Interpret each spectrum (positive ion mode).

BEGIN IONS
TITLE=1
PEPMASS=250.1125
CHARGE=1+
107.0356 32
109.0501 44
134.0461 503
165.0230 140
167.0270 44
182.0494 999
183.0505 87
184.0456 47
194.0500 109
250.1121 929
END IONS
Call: Ion C11H16N5S+, likely [M+H]+ of C11H15N5S; structure open. Estimated probability 0.98. Retention time: 428 s.
Structure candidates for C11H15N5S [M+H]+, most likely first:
- N-(3-methylbut-2-enyl)-2-methylsulfanyl-7H-purin-6-amine, CSc1nc(NCC=C(C)C)c2[nH]cnc2n1 34%
- none of these 66%
Peak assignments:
- m/z 250.1121 C11H16N5S+ precursor
- m/z 194.0500 C7H8N5S+ (C4H8 lost)
- m/z 182.0494 C6H8N5S+ (C5H8 lost)
- m/z 165.0230 C6H5N4S+ (C5H11N lost)
- m/z 134.0461 C5H4N5+
- m/z 109.0501 C4H5N4+

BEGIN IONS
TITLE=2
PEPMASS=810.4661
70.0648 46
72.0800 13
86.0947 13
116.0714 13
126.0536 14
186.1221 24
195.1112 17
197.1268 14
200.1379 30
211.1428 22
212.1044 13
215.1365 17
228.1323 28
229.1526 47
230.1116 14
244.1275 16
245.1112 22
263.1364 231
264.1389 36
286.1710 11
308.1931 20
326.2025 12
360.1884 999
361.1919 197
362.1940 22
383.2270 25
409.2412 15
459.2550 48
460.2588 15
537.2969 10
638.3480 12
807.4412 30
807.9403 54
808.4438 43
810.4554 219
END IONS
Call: No confident match or formula. Retention time: 440 s.

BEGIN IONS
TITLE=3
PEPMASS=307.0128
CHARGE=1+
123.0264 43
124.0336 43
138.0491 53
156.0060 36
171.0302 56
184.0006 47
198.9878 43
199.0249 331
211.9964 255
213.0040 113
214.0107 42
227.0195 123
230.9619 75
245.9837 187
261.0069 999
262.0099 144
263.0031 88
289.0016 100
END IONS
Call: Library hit: CSc1c(O)c(SC)c(SC)c(O)c1CC(=O)O; C11H14O4S3; [M+H]+. Retention time: 447 s.
Peak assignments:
- m/z 289.0016 C11H13O3S3+ (H2O lost)
- m/z 261.0069 C10H13O2S3+ (CH2O2 lost)
- m/z 245.9837 C9H10O2S3+•
- m/z 227.0195 C10H11O2S2+ (CH4O2S lost)
- m/z 213.0040 C9H9O2S2+ (C2H6O2S lost)
- m/z 211.9964 C9H8O2S2+•
- m/z 199.0249 C9H11OS2+
- m/z 171.0302 C8H11S2+

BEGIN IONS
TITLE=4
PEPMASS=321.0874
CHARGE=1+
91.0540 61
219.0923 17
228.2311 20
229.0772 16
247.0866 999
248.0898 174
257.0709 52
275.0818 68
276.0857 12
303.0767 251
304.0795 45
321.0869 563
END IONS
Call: Ion C18H13N2O4+, likely [M+H]+ of C18H12N2O4; structure open. Estimated probability 0.73. Retention time: 455 s.
Peak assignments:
- m/z 321.0869 C18H13N2O4+ precursor
- m/z 303.0767 C18H11N2O3+ (H2O lost)
- m/z 275.0818 C17H11N2O2+ (CH2O2 lost)
- m/z 257.0709 C17H9N2O+ (CH2O2 + H2O lost)
- m/z 247.0866 C16H11N2O+ (C2H2O3 lost)
- m/z 91.0540 C7H7+

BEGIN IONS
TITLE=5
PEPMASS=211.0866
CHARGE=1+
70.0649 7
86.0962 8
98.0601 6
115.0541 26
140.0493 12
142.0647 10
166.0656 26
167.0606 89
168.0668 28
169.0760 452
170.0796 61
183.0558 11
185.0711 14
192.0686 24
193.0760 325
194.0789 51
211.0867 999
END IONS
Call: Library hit: 1-acetyl beta carboline; C13H10N2O; [M+H]+; CC(=O)c1nccc2c1[nH]c1ccccc12. No standard was run, so an isomer is possible. Retention time: 458 s.
Peak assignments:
- m/z 211.0867 C13H11N2O+ precursor
- m/z 193.0760 C13H9N2+ (H2O lost)
- m/z 185.0711 C11H9N2O+ (C2H2 lost)
- m/z 169.0760 C11H9N2+ (C2H2O lost)
- m/z 167.0606 C11H7N2+ (C2H4O lost)
- m/z 166.0656 C12H8N+ (CH3NO lost)

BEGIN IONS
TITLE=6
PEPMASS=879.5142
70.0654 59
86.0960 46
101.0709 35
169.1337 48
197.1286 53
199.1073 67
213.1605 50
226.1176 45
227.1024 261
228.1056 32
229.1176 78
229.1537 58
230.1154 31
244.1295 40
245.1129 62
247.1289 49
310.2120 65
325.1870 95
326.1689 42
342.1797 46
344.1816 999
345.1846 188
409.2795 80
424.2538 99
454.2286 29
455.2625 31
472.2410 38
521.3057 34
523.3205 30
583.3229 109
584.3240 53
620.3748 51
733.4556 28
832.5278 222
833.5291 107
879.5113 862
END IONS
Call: Unassigned. Retention time: 462 s.

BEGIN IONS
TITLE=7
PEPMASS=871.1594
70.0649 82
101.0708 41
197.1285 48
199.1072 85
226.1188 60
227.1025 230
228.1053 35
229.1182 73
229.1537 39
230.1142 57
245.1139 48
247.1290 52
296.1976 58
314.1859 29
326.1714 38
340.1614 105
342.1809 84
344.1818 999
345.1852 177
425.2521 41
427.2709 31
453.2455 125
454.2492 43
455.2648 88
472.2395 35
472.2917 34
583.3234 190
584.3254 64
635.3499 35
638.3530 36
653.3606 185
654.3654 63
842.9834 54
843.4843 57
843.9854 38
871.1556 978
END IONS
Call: Unknown. Retention time: 466 s.

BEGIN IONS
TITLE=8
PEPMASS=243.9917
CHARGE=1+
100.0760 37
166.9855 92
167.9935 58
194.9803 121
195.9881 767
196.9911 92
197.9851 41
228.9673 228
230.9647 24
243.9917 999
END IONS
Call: Ion C9H10NOS3+, likely [M+H]+ of C9H9NOS3; structure open. Estimated probability 0.98. Retention time: 469 s.
Structure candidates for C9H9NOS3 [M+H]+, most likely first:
- CSc1c(O)cc2scnc2c1SC (in silico) 7%
- CSc1nc2ccc(O)c(SC)c2s1 (in silico) 4%
- none of these 89%
Peak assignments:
- m/z 243.9917 C9H10NOS3+ precursor
- m/z 228.9673 C8H7NOS3+•
- m/z 195.9881 C8H6NOS2+ (CH4S lost)
- m/z 194.9803 C8H5NOS2+•
- m/z 167.9935 C7H6NS2+ (C2H4OS lost)
- m/z 166.9855 C7H5NS2+•

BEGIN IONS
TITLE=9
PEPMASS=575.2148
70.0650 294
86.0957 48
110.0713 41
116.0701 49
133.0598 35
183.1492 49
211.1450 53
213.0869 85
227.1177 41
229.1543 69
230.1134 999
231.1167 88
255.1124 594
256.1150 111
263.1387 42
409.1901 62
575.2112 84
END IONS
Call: Unassigned. Retention time: 520 s.

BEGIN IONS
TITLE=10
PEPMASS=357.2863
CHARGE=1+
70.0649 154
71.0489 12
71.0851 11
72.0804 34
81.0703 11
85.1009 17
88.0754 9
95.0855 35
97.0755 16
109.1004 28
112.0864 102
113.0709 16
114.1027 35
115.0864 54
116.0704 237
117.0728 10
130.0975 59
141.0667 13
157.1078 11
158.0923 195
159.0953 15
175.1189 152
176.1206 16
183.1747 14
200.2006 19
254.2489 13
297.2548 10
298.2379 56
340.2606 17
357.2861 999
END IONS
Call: Level 2: Arg-C12:0 | C18H36N4O3 | [M+H]+ | C(CCCC)CCCCCCC(=O)NC(CCCN=C(N)N)C(=O)O Chain isomers are possible. Retention time: 529 s.
Peak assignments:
- m/z 357.2861 C18H37N4O3+ precursor
- m/z 298.2379 C17H32NO3+ (CH5N3 lost)
- m/z 200.2006 C12H26NO+
- m/z 183.1747 C12H23O+
- m/z 175.1189 C6H15N4O2+
- m/z 158.0923 C6H12N3O2+
- m/z 157.1078 C6H13N4O+
- m/z 141.0667 C6H9N2O2+
- m/z 130.0975 C5H12N3O+
- m/z 116.0704 C5H10NO2+
- m/z 115.0864 C5H11N2O+
- m/z 114.1027 C5H12N3+
- m/z 113.0709 C5H9N2O+
- m/z 112.0864 C5H10N3+
- m/z 109.1004 C8H13+
- m/z 97.0755 C5H9N2+
- m/z 95.0855 C7H11+
- m/z 88.0754 C4H10NO+
- m/z 85.1009 C6H13+
- m/z 81.0703 C6H9+
- m/z 72.0804 C4H10N+
- m/z 71.0851 C5H11+
- m/z 71.0489 C4H7O+
- m/z 70.0649 C4H8N+

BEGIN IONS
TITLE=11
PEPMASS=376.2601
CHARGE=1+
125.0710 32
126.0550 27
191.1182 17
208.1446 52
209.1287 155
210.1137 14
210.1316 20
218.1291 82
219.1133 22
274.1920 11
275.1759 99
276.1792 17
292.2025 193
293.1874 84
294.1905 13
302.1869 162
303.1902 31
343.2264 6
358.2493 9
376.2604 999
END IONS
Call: The ion is C21H34N3O3+. Likely class: Benzene and substituted derivatives. Estimated probability 0.94. Retention time: 570 s.
Peak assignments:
- m/z 376.2604 C21H34N3O3+ precursor
- m/z 358.2493 C21H32N3O2+ (H2O lost)
- m/z 302.1869 C17H24N3O2+ (C4H10O lost)
- m/z 292.2025 C16H26N3O2+ (C5H8O lost)
- m/z 275.1759 C16H23N2O2+
- m/z 274.1920 C16H24N3O+
- m/z 219.1133 C12H15N2O2+
- m/z 218.1291 C12H16N3O+
- m/z 209.1287 C11H17N2O2+
- m/z 208.1446 C11H18N3O+
- m/z 191.1182 C11H15N2O+
- m/z 126.0550 C6H8NO2+
- m/z 125.0710 C6H9N2O+

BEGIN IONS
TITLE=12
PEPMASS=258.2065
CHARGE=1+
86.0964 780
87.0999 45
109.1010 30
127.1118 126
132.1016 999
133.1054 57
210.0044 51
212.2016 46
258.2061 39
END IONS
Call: Ion C14H28NO3+, likely [M+H]+ of C14H27NO3; structure open. Estimated probability 1.00. Retention time: 572 s.
Structure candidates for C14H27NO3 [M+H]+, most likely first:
- Leu-C8:0, CCCCCCCC(=O)NC(CC(C)C)C(=O)O 14%
- 3-methyl-2-(octanoylamino)pentanoic acid, CCCCCCCC(=O)NC(C(=O)O)C(C)CC (in silico) 6%
- none of these 80%
Peak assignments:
- m/z 258.2061 C14H28NO3+ precursor
- m/z 212.2016 C13H26NO+ (CH2O2 lost)
- m/z 132.1016 C6H14NO2+
- m/z 127.1118 C8H15O+
- m/z 86.0964 C5H12N+

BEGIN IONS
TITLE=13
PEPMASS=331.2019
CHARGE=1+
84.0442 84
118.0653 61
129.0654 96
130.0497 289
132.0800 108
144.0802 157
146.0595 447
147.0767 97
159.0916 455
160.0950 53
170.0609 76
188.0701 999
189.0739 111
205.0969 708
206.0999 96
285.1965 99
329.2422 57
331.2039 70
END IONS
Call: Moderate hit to Trp-C8:0, CCCCCCCC(=O)NC(Cc1c[nH]c2ccccc12)C(=O)O; C19H26N2O3 as [M+H]+. The formula is firmer than the structure. Retention time: 577 s.
Peak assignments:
- m/z 331.2039 C19H27N2O3+ precursor
- m/z 285.1965 C18H25N2O+ (CH2O2 lost)
- m/z 205.0969 C11H13N2O2+
- m/z 188.0701 C11H10NO2+
- m/z 159.0916 C10H11N2+
- m/z 146.0595 C9H8NO+
- m/z 144.0802 C10H10N+
- m/z 132.0800 C9H10N+
- m/z 118.0653 C8H8N+

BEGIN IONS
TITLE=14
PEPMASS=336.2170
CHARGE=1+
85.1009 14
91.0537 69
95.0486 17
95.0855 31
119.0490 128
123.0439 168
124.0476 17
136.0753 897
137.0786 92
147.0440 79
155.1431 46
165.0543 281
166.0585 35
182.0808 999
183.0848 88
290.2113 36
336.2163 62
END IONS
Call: Neutral formula C19H29NO4 ([M+H]+); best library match C10:0 N-Acyl Tyrosine, SMILES C(CCCCCC)CCC(=O)NC(Cc1ccc(O)cc1)C(=O)O. Regioisomers cannot be ruled out by MS2. Retention time: 583 s.
Peak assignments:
- m/z 336.2163 C19H30NO4+ precursor
- m/z 290.2113 C18H28NO2+ (CH2O2 lost)
- m/z 182.0808 C9H12NO3+ (*NC(Cc1ccc(O)cc1)C(=O)O)
- m/z 165.0543 C9H9O3+ (*C(Cc1ccc(O)cc1)C(=O)O)
- m/z 155.1431 C10H19O+ (*C(=O)CCCCCCCCC)
- m/z 147.0440 C9H7O2+
- m/z 136.0753 C8H10NO+ tyrosine immonium
- m/z 123.0439 C7H7O2+
- m/z 119.0490 C8H7O+
- m/z 95.0855 C7H11+
- m/z 95.0486 C6H7O+ (*c1ccc(O)cc1)
- m/z 91.0537 C7H7+ benzyl/tropylium
- m/z 85.1009 C6H13+ (*CCCCCC)

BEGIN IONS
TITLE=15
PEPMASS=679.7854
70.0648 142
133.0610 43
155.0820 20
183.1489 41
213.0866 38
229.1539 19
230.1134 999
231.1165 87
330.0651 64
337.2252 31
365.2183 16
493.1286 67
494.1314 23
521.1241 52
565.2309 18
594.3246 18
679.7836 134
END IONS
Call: Unknown. Retention time: 587 s.

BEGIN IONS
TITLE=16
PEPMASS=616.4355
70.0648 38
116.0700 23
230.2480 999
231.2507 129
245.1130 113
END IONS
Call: No annotation. Retention time: 599 s.

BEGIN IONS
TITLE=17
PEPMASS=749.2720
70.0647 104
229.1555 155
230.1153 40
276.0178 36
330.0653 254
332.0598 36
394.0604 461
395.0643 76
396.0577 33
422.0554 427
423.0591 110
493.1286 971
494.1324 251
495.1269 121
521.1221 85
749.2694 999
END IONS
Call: Unknown. Retention time: 605 s.

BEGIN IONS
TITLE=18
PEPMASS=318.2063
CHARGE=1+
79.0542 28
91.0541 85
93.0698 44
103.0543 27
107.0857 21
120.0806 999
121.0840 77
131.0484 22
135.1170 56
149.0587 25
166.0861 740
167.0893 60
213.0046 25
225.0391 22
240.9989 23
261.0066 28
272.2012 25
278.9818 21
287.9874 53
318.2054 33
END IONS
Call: The ion is C19H28NO3+. Estimated probability 1.00. Retention time: 633 s.
Peak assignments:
- m/z 318.2054 C19H28NO3+ precursor
- m/z 166.0861 C9H12NO2+
- m/z 135.1170 C10H15+
- m/z 93.0698 C7H9+
- m/z 91.0541 C7H7+

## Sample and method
Organism: Burkholderia
Instrument: impact
Sample metadata: medium: LB; genotype: hmgA variant; strain: Burkholderia cenocepacia K56-2; extract: solid-phase extraction
Project: Burkholderia trimethoprim LB
Accession: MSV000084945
